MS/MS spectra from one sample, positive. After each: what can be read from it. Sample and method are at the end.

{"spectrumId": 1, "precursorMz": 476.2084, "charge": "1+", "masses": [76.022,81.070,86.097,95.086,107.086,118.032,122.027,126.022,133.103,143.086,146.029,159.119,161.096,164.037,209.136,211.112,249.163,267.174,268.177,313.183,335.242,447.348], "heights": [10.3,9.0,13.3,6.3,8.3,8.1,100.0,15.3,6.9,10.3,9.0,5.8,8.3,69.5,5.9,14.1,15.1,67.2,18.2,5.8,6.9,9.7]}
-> The ion is C25H34NO6S+. Confidence 0.92. Retention time: 3.5 min.
Peak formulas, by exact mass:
  313.183 C17H29O3S+
  267.174 C19H23O+
  249.163 C19H21+
  211.112 C15H15O+
  209.136 C13H21S+
  164.037 C5H10NO3S+
  161.096 C11H13O+
  159.119 C9H19S+
  143.086 C11H11+
  126.022 C2H8NO3S+
  122.027 C3H8NO2S+
  118.032 C4H8NOS+
  107.086 C8H11+
  95.086 C7H11+
  86.097 C5H12N+
  81.070 C6H9+
  76.022 C2H6NS+

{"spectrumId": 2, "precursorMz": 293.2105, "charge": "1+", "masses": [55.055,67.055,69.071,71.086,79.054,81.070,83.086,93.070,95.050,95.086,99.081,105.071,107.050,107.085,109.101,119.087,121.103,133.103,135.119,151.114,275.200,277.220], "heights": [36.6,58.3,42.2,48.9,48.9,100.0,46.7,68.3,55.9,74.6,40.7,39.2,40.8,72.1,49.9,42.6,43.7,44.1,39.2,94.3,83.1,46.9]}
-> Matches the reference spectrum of FA 18:3;O2: C18H30O4, ion [M+H-H2O]+. Only the carbons, unsaturation and extra oxygens of the chain are known. Retention time: 4.6 min.
Peak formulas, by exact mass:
  275.200 C18H27O2+
  109.101 C8H13+
  107.085 C8H11+
  107.050 C7H7O+
  105.071 C8H9+
  95.086 C7H11+
  95.050 C6H7O+
  93.070 C7H9+
  83.086 C6H11+
  81.070 C6H9+
  79.054 C6H7+
  71.086 C5H11+
  69.071 C5H9+
  67.055 C5H7+
  55.055 C4H7+

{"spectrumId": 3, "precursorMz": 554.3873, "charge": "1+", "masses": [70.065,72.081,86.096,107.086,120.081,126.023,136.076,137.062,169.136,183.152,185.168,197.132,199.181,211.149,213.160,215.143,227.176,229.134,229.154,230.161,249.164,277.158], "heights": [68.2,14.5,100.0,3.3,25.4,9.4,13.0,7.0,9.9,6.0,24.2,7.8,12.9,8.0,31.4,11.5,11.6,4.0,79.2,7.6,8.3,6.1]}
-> Likely formula C28H51N5O6 ([M+H]+, ion C28H52N5O6+). Class: Polypeptides. Confidence 0.96. Retention time: 3.1 min.
Peak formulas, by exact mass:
  277.158 C20H21O+
  249.164 C19H21+
  230.161 C9H20N5O2+
  229.154 C11H21N2O3+
  229.134 C14H17N2O+
  227.176 C12H23N2O2+
  215.143 C15H19O+
  213.160 C11H21N2O2+
  211.149 C16H19+
  199.181 C11H23N2O+
  197.132 C15H17+
  136.076 C8H10NO+
  120.081 C8H10N+
  86.096 C5H12N+
  72.081 C4H10N+
  70.065 C4H8N+

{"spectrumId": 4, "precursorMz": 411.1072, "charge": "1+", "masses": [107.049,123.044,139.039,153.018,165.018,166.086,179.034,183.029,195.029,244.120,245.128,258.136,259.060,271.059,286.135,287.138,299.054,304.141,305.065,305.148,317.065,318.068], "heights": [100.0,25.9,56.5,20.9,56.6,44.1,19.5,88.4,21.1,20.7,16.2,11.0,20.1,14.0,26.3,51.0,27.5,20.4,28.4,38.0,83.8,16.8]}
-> Likely formula C22H18O8 ([M+H]+, ion C22H19O8+). Confidence 0.94. Retention time: 3.8 min.
Peak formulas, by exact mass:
  317.065 C16H13O7+
  305.065 C15H13O7+
  299.054 C16H11O6+
  271.059 C15H11O5+
  259.060 C14H11O5+
  195.029 C9H7O5+
  183.029 C8H7O5+
  179.034 C9H7O4+
  165.018 C8H5O4+
  153.018 C7H5O4+
  139.039 C7H7O3+
  123.044 C7H7O2+
  107.049 C7H7O+

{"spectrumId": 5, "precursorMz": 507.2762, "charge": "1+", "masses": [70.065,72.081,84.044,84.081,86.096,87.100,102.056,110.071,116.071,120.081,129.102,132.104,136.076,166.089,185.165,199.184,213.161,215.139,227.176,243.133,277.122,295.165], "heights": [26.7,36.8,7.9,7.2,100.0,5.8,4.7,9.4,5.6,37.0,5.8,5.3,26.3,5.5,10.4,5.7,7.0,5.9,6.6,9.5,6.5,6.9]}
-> Likely formula C25H38N4O7 ([M+H]+, ion C25H39N4O7+). Confidence 0.98. Retention time: 2.7 min.
Peak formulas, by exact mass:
  295.165 C15H23N2O4+
  277.122 C19H17O2+
  243.133 C11H19N2O4+
  227.176 C12H23N2O2+
  215.139 C10H19N2O3+
  213.161 C11H21N2O2+
  185.165 C10H21N2O+
  136.076 C8H10NO+
  129.102 C6H13N2O+
  120.081 C8H10N+
  116.071 C5H10NO2+
  110.071 C5H8N3+
  102.056 C4H8NO2+
  86.096 C5H12N+
  84.081 C5H10N+
  84.044 C4H6NO+
  72.081 C4H10N+
  70.065 C4H8N+

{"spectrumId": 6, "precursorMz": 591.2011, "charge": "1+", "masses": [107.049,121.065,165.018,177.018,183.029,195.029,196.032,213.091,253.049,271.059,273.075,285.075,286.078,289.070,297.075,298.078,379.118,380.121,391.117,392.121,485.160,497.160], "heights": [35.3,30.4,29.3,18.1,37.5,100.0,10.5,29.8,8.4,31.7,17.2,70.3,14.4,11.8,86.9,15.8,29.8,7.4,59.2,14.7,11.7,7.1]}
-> Likely formula C36H30O8 ([M+H]+, ion C36H31O8+). Class: Diarylheptanoids. Confidence 0.99. Retention time: 5.1 min.
Peak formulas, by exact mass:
  497.160 C30H25O7+
  485.160 C29H25O7+
  391.117 C23H19O6+
  379.118 C22H19O6+
  297.075 C17H13O5+
  289.070 C15H13O6+
  285.075 C16H13O5+
  273.075 C15H13O5+
  271.059 C15H11O5+
  253.049 C15H9O4+
  213.091 C14H13O2+
  195.029 C9H7O5+
  183.029 C8H7O5+
  177.018 C9H5O4+
  165.018 C8H5O4+
  121.065 C8H9O+
  107.049 C7H7O+

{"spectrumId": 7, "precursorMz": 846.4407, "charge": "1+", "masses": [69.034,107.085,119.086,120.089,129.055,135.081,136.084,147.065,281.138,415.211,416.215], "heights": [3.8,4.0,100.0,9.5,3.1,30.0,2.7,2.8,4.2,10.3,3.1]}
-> Not annotated. Retention time: 4.9 min.

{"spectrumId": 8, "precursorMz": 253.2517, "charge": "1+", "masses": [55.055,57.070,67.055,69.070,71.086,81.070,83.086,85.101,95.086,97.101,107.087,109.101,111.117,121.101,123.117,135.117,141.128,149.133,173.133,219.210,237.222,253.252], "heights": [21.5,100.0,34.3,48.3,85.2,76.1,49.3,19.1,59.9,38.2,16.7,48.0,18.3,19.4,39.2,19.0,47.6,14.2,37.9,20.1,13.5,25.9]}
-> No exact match. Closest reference: 16-hydroxypalmitic acid, O=C(O)CCCCCCCCCCCCCCCO ([M+H-H2O]+ 255.2319), shifted by -1.9793 (+CH2 -O). That gives C17H33O+. The link is tentative. Retention time: 5.6 min.
Peak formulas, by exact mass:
  253.252 precursor
  237.222 C16H29O+
  219.210 C16H27+
  141.128 C9H17O+
  135.117 C10H15+
  123.117 C9H15+
  121.101 C9H13+
  111.117 C8H15+
  109.101 C8H13+
  107.087 C8H11+
  97.101 C7H13+
  95.086 C7H11+
  85.101 C6H13+
  83.086 C6H11+
  81.070 C6H9+
  71.086 C5H11+
  69.070 C5H9+
  67.055 C5H7+
  57.070 C4H9+
  55.055 C4H7+

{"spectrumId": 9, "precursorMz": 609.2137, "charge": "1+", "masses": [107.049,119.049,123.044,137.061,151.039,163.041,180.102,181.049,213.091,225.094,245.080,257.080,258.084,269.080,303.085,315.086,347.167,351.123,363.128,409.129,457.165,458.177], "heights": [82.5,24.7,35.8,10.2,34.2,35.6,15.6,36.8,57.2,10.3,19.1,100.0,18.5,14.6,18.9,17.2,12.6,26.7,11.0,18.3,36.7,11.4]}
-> Likely formula C36H32O9 ([M+H]+, ion C36H33O9+). Confidence 0.92. Retention time: 4.2 min.
Peak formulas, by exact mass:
  457.165 C28H25O6+
  409.129 C23H21O7+
  351.123 C21H19O5+
  347.167 C23H23O3+
  315.086 C17H15O6+
  303.085 C16H15O6+
  269.080 C16H13O4+
  257.080 C15H13O4+
  245.080 C14H13O4+
  213.091 C14H13O2+
  181.049 C9H9O4+
  151.039 C8H7O3+
  123.044 C7H7O2+
  119.049 C8H7O+
  107.049 C7H7O+

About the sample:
Organism or sample type: Mus musculus
Mass spectrometer: Q-Exactive
Preparation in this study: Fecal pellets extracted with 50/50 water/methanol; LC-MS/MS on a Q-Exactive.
Latitude and longitude as deposited: 32.84 N, 117.26 W
Setting: In chamber
Time: collection 13
Material: feces
Dose: 8 weeks
Cage: 2
Extract: 50/50 water/methanol
Genotype: LDLR knockout
Treatment: intermittent hypoxia (IHH)
Medium: high-fat diet
Dataset: Mouse Fecal Metabolites
Keywords: Mouse, Fecal, Feces
